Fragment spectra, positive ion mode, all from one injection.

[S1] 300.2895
300.2894 100 C18H38NO2+ precursor
104.0706 26 C4H10NO2+
282.2789 13 C18H36NO+
85.1012 4 C6H13+
269.2702 2
222.0236 2
Which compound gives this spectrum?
Likely formula C18H37NO2 ([M+H]+, ion C18H38NO2+). RT = 5.5 min

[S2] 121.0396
121.0396 100 C6H5N2O+ precursor
93.0447 32 C5H5N2+
93.0698 4
104.0575 3
91.0543 2
84.9598 2
103.0541 2
95.0491 1
94.0732 1
What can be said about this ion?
Composition C6H5N2O+; not identified further. Another ion of the same compound would help confirm this. RT = 0.4 min

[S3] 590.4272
89.0597 100
133.0858 60
291.2319 43 C19H31O2+
121.0645 36 C8H9O+
247.2058 32 C17H27O+
573.3996 30 C31H57O9+
85.1015 28 C6H13+
149.0964 19 C10H13O+
147.0806 17 C10H11O+
87.0444 13 C4H7O2+
165.0909 12 C10H13O2+
447.2615 11
135.0800 11 C9H11O+
93.0698 9 C7H9+
177.1127 8
191.1079 8
119.0860 8 C9H11+
535.8585 7
183.0461 7
279.1779 6
208.7896 6
81.0701 6 C6H9+
97.1016 6 C7H13+
144.1727 6
103.9320 6
112.8482 6
135.1175 6 C10H15+
109.8799 6
179.1349 5
Which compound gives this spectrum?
Composition C31H60NO9+; not identified further. Class: Phenol ethers. RT = 6.4 min

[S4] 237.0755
193.0494 100 C10H9O4+
149.0233 64 C8H5O3+
237.0756 24 C12H13O5+ precursor
121.0286 1
177.0904 1
Which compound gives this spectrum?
Composition C12H13O5+; not identified further. RT = 2.5 min.
Structure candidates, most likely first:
  0.25 Bis(2-Hydroxyethyl) terephthalate, O=C(OCCO)c1ccc(C(=O)OCCO)cc1 as [M+H-H2O]+
  0.08 O=C1OCCOCCOC(=O)c2ccccc21 as [M+H]+
  0.07 O=C1OCCOCCOC(=O)c2cccc1c2 as [M+H]+
  0.07 O=C1OCCOCCOC(=O)c2ccc1cc2 as [M+H]+
  0.53 other

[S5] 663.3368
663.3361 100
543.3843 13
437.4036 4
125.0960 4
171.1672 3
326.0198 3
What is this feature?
Unassigned. RT = 6.2 min

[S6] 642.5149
89.0597 100 C4H9O2+
133.0858 45 C6H13O3+
85.1012 17 C6H13+
177.1120 12 C8H17O4+
625.4877 7 C33H69O10+
87.0441 6 C4H7O2+
117.0909 6 C6H13O2+
97.1011 5 C7H13+
299.2943 4
83.0855 4
642.5146 3 C33H72NO10+ precursor
415.2543 3
221.1381 3
343.3206 2
111.1168 2
99.1166 2
131.0699 2
283.1752 1
255.2677 1
107.0701 1
327.2021 1
211.2421 1
Identity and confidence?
Composition C33H72NO10+; not identified further. Class: Organooxygen compounds. RT = 7.5 min

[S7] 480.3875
87.0441 100 C4H7O2+
103.0389 14 C4H7O3+
89.0597 11
103.0754 7 C5H11O2+
85.1012 5 C6H13+
133.0861 5
131.0701 3
207.1226 3
97.1011 2
288.9454 2
253.1295 2
311.8311 2
143.0874 2
143.1014 2
What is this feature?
Likely formula C25H50O7 ([M+NH4]+, ion C25H54NO7+). Class: Carboxylic acids and derivatives. RT = 7.6 min.
Structure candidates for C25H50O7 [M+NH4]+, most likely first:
  0.08 CCCCCCCCCCCCCCCOCCOCCOCCOCCOCC(=O)O
  0.03 CCCCCCCCCCCCCCCOC(=O)COCCOCCOCCOCCO (in silico)
  0.03 CCCCCCCCCCCCCOCCOCCOCCOCCOCCC(=O)OC
  0.03 CCCCCCCCCCCCCOCCOCCOCCOCCOCCOC(C)=O
  0.83 other

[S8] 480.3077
339.2895 100 C21H39O3+
480.3021 15
81.0700 10 C6H9+
95.0855 8 C7H11+
308.2942 7 C20H38NO+
265.2521 7 C18H33O+
109.1008 6 C8H13+
155.0097 6 C3H8O5P+
107.0859 6 C8H11+
130.1535 5
87.0393 4
Annotation?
Level 3: LPE 18:1 | C23H46NO7P | [M+H]+. RT = 5.9 min

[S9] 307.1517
307.1510 100 C15H24NaO5+ precursor
249.1095 11 C12H18NaO4+
289.1403 7 C15H22NaO4+
289.1757 2
135.0798 2 C9H11O+
133.1009 2 C10H13+
107.0851 2 C8H11+
105.0700 1 C8H9+
119.0852 1 C9H11+
109.0650 1 C7H9O+
99.0440 1 C5H7O2+
165.0914 1 C10H13O2+
300.7202 1
289.1117 1
What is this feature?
Likely formula C15H24O5 ([M+Na]+, ion C15H24NaO5+). Class: Prenol lipids. RT = 2.7 min.
Structure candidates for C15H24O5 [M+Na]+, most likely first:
  0.26 Dihydroartemisinin, CC1CCC2C(C)C(O)OC3OC4(C)CCC1C32OO4
  0.06 CC1(C)OOC2(O)CC(C)(O)C3CCC(C)(O)C3C=C12
  0.03 CC(C)(O)C1=CC2(O)C(C)(CCC(O)C2(C)O)CC1=O
  0.65 other

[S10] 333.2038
333.2041 100 C18H30NaO4+ precursor
217.1201 40 C12H18NaO2+
93.0699 12 C7H9+
255.2095 10
147.1167 10 C11H15+
121.1013 9 C9H13+
107.0855 8 C8H11+
275.1637 8
159.1164 8 C12H15+
85.0650 8 C5H9O+
273.2210 7
110.0963 7
161.1323 7 C12H17+
81.0697 6 C6H9+
95.0856 6 C7H11+
133.1003 5 C10H13+
105.0698 5 C8H9+
145.1016 5 C11H13+
199.1483 5 C15H19+
99.0442 4 C5H7O2+
290.2452 4
315.1965 4
135.1165 4 C10H15+
What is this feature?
Composition C18H30NaO4+; not identified further. Another ion of the same compound would help confirm this. RT = 5.0 min

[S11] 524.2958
339.2892 100 C21H39O3+
95.0854 19 C7H11+
83.0856 18 C6H11+
93.0697 17 C7H9+
81.0701 15 C6H9+
121.1010 14 C9H13+
107.0855 13 C8H11+
97.1010 10 C7H13+
149.1320 9 C11H17+
393.2459 8
111.0793 6
123.0808 6 C8H11O+
94.9276 5
Which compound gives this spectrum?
Composition C24H47NO9P+; not identified further. Class: Glycerophospholipids. RT = 5.7 min

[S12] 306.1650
147.0763 100 C5H11N2O3+
86.0965 77 C5H12N+
132.1018 68 C6H14NO2+
175.0712 63 C6H11N2O4+
102.0549 58 C4H8NO2+
129.0657 55 C5H9N2O2+
219.1334 48 C9H19N2O4+
84.0445 28 C4H6NO+
288.1549 22 C12H22N3O5+
173.1284 22 C8H17N2O2+
183.1130 20 C9H15N2O2+
201.1229 10 C9H17N2O3+
229.1188 9 C10H17N2O4+
155.1182 8 C8H15N2O+
157.0604 8 C6H9N2O3+
101.0710 5 C4H9N2O+
203.8293 5
91.9859 4
82.0701 4
Best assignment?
Likely formula C12H23N3O6 ([M+H]+, ion C12H24N3O6+). Class: Polypeptides. RT = 0.6 min.
Structure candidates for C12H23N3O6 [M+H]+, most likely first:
  0.49 Ser-Ser-Leu, CC(C)CC(NC(=O)C(CO)NC(=O)C(N)CO)C(=O)O
  0.10 Ser-Ser-Ile, CCC(C)C(NC(=O)C(CO)NC(=O)C(N)CO)C(=O)O
  0.41 other

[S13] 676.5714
253.2158 100 C16H29O2+
283.2632 19 C18H35O2+
121.1011 17 C9H13+
109.1011 15 C8H13+
191.1790 14 C14H23+
89.0595 12
135.1166 10 C10H15+
99.0439 9 C5H7O2+
225.1858 8
95.0857 8 C7H11+
111.0799 8 C7H11O+
81.0699 8 C6H9+
85.1016 7 C6H13+
97.0648 6 C6H9O+
507.8505 5
332.9001 5
155.1493 5
148.0522 5
87.0441 5 C4H7O2+
Which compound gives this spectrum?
Level 4: C38H78NO8+. RT = 9.2 min

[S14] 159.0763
113.0709 100 C5H9N2O+
159.0764 51 C6H11N2O3+ precursor
114.0549 26 C5H8NO2+
131.0189 20
115.0865 15 C5H11N2O+
86.0601 5 C4H8NO+
116.0705 5 C5H10NO2+
149.0292 5
105.0032 4
98.9752 3
97.0762 3
141.0655 3
142.0499 2
96.0442 2
116.9856 2
103.0238 2
86.9928 2
134.9964 2
113.0079 2
112.9664 1
99.0441 1
121.0344 1
Identity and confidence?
Composition C6H11N2O3+; not identified further. Class: Carboxylic acids and derivatives. RT = 0.4 min

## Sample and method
Study organism: Homo sapiens
Acquired on: Q Exactive
Material: surface swab
Extract: ethanol
Setting: house
Data set: Homechem LCMS data
Keywords: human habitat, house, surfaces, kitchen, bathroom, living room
